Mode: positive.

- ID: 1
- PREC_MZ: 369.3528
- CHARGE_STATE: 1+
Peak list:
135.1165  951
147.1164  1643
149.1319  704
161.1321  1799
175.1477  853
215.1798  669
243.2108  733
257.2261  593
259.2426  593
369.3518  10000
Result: The ion is C27H45+. Likely class: Steroids and steroid derivatives. (p = 1.00). RT = 665 s.
Peaks: 369.3518: C27H45+ (precursor) | 259.2426: C19H31+ | 257.2261: C19H29+ | 243.2108: C18H27+ | 215.1798: C16H23+ | 175.1477: C13H19+ | 161.1321: C12H17+ | 149.1319: C11H17+ | 147.1164: C11H15+ | 135.1165: C10H15+

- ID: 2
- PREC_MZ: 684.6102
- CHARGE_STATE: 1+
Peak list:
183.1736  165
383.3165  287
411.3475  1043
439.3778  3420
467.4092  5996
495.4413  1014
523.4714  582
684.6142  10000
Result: Lipid: TG 38:0 (C41H78O6, [M+NH4]+). RT = 545 s.
Peaks: 684.6142: C41H82NO6+ (precursor) | 523.4714: C33H63O4+ | 495.4413: C31H59O4+ | 467.4092: C29H55O4+ | 439.3778: C27H51O4+ | 411.3475: C25H47O4+ | 383.3165: C23H43O4+

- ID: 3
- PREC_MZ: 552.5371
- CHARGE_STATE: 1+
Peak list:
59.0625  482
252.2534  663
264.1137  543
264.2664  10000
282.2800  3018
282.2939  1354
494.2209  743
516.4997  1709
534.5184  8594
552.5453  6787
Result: Level 3: Cer 18:1;O2/17:0 | C35H69NO3 | [M+H]+. RT = 469 s.
Peaks: 534.5184: C35H68NO2+ (loss of H2O) | 282.2800: C18H36NO+ | 264.2664: C18H34N+

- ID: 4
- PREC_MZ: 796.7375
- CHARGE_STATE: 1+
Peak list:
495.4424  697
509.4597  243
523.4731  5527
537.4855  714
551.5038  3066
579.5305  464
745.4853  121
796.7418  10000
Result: triacylglycerol; TG 46:0; C49H94O6; [M+NH4]+. Sum composition; the individual chains are not resolved. RT = 618 s.
Peaks: 796.7418: C49H98NO6+ (precursor) | 579.5305: C37H71O4+ | 551.5038: C35H67O4+ | 537.4855: C34H65O4+ | 523.4731: C33H63O4+ | 509.4597: C32H61O4+ | 495.4424: C31H59O4+

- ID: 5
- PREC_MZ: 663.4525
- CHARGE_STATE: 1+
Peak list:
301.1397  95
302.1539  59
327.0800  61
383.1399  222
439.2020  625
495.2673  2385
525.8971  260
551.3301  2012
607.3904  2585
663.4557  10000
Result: [M+H]+ of Tris(2,4-di-tert-butylphenyl)phosphate (C42H63O4P); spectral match. CC(C)(C)c1ccc(OP(=O)(Oc2ccc(C(C)(C)C)cc2C(C)(C)C)Oc2ccc(C(C)(C)C)cc2C(C)(C)C)c(C(C)(C)C)c1. Compound class: Organic phosphoric acids and derivatives. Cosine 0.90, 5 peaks. RT = 696 s.
Peaks: 663.4557: C42H64O4P+ (precursor) | 607.3904: C38H56O4P+ (loss of C4H8) | 551.3301: C34H48O4P+ | 495.2673: C30H40O4P+ | 439.2020: C26H32O4P+ | 383.1399: C22H24O4P+

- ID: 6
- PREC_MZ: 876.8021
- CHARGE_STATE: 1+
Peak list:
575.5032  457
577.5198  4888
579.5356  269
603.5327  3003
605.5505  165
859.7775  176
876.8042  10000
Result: Lipid: TG 52:2 (C55H102O6, [M+NH4]+). RT = 636 s.
Peaks: 876.8042: C55H106NO6+ (precursor) | 603.5327: C39H71O4+ | 579.5356: C37H71O4+ | 577.5198: C37H69O4+ | 575.5032: C37H67O4+

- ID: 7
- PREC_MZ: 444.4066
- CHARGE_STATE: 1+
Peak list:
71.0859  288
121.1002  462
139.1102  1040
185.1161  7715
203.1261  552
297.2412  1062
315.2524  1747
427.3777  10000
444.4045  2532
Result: The ion is C26H54NO4+. Likely class: Fatty Acyls. (p = 1.00). RT = 329 s.
Peaks: 444.4045: C26H54NO4+ (precursor) | 427.3777: C26H51O4+ (loss of NH3) | 315.2524: C18H35O4+ | 203.1261: C10H19O4+ | 185.1161: C10H17O3+ | 139.1102: C9H15O+ | 121.1002: C9H13+

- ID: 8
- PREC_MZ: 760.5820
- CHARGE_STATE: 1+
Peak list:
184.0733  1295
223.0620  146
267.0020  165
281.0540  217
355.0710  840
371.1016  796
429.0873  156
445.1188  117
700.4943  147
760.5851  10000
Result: Lipid: PC 34:1 (C42H82NO8P, [M+H]+). RT = 404 s.
Peaks: 760.5851: C42H83NO8P+ (precursor) | 281.0540: C13H14O5P+ | 184.0733: C5H15NO4P+

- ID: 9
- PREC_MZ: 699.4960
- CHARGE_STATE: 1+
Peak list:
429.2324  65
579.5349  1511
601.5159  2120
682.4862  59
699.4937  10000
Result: Likely formula C37H73O8P ([M+Na]+, ion C37H73NaO8P+). Likely class: Glycerophospholipids. (p = 0.99). RT = 441 s.
Peaks: 699.4937: C37H73NaO8P+ (precursor) | 601.5159: C37H70NaO4+ (loss of H3PO4) | 579.5349: C35H72NaO4+

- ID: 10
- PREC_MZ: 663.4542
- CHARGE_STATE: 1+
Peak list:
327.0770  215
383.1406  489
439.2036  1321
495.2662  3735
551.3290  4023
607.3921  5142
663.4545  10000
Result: [M+H]+ of Tris(2,4-di-tert-butylphenyl)phosphate (C42H63O4P); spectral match. CC(C)(C)c1ccc(OP(=O)(Oc2ccc(C(C)(C)C)cc2C(C)(C)C)Oc2ccc(C(C)(C)C)cc2C(C)(C)C)c(C(C)(C)C)c1. Class: Organic acids and derivatives / Organic phosphoric acids and derivatives. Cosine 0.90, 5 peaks. RT = 451 s.
Peaks: 663.4545: C42H64O4P+ (precursor) | 607.3921: C38H56O4P+ (loss of C4H8) | 551.3290: C34H48O4P+ | 495.2662: C30H40O4P+ | 439.2036: C26H32O4P+ | 383.1406: C22H24O4P+

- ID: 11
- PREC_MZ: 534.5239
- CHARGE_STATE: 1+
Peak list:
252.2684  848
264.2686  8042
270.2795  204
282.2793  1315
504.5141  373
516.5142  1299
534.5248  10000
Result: The ion is C35H68NO2+. (p = 1.00). RT = 424 s.
Peaks: 534.5248: C35H68NO2+ (precursor) | 516.5142: C35H66NO+ (loss of H2O) | 504.5141: C34H66NO+ (loss of CH2O) | 282.2793: C18H36NO+ | 264.2686: C18H34N+ | 252.2684: C17H34N+

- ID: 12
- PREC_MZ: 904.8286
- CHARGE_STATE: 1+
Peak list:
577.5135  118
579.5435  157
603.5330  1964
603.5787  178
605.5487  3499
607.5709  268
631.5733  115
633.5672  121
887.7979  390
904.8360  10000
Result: Lipid: TG 54:2 (C57H106O6, [M+NH4]+). Sum composition; the individual chains are not resolved. RT = 650 s.
Peaks: 904.8360: C57H110NO6+ (precursor) | 887.7979: C57H107O6+ (loss of NH3) | 605.5487: C39H73O4+ | 603.5330: C39H71O4+

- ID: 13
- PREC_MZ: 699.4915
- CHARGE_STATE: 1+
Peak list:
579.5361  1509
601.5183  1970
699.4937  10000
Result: Likely formula C37H73O8P ([M+Na]+, ion C37H73NaO8P+). (p = 0.99). RT = 530 s.
Peaks: 699.4937: C37H73NaO8P+ (precursor) | 601.5183: C37H70NaO4+ (loss of H3PO4) | 579.5361: C35H72NaO4+

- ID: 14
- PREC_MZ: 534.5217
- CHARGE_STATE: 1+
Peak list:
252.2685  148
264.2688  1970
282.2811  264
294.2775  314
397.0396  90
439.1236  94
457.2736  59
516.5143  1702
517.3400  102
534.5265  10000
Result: Fragments are those of a ceramide. Mass fits Cer 18:1;O2/17:0, C35H69NO3, as [M+H-H2O]+. RT = 510 s.
Peaks: 534.5265: C35H68NO2+ (precursor) | 516.5143: C35H66NO+ (loss of H2O) | 294.2775: C19H36NO+ | 282.2811: C18H36NO+ | 264.2688: C18H34N+ | 252.2685: C17H34N+

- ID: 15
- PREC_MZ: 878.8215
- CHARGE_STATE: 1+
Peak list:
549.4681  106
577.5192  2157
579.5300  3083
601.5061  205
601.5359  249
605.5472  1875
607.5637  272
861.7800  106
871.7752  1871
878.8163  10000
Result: [M+NH4]+ of TG 52:1, C55H104O6 (rule-based lipid annotation). RT = 650 s.
Peaks: 878.8163: C55H108NO6+ (precursor) | 607.5637: C39H75O4+ | 605.5472: C39H73O4+ | 601.5359: C36H73O6+ | 579.5300: C37H71O4+ | 577.5192: C37H69O4+

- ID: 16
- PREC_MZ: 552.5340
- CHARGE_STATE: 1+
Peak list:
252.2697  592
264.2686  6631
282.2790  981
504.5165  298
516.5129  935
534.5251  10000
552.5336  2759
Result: Level 3: Cer 18:1;O2/17:0 | C35H69NO3 | [M+H]+. RT = 422 s.
Peaks: 552.5336: C35H70NO3+ (precursor) | 534.5251: C35H68NO2+ (loss of H2O) | 516.5129: C35H66NO+ (loss of 2 H2O) | 282.2790: C18H36NO+ | 264.2686: C18H34N+ | 252.2697: C17H34N+

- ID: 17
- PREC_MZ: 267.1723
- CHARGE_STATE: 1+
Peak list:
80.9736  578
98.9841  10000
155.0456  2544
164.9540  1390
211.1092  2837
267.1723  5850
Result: Tributyl phosphate, CCCCOP(=O)(OCCCC)OCCCC; C12H27O4P, [M+H]+. No standard was run. (p = 0.92). RT = 64 s.
Peaks: 267.1723: C12H28O4P+ (precursor) | 211.1092: C8H20O4P+ (piece *OP(=O)(OCCCC)OCCCC) | 155.0456: C4H12O4P+ | 98.9841: H4O4P+ | 80.9736: H2O3P+
Structure candidates for C12H27O4P [M+H]+, most likely first: Tributyl phosphate, CCCCOP(=O)(OCCCC)OCCCC (0.92) | not listed (0.08)

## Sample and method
Run details: method: reversed-phase LC-MS QTOF positive mode; material: lipid standards; run type: standard
Study: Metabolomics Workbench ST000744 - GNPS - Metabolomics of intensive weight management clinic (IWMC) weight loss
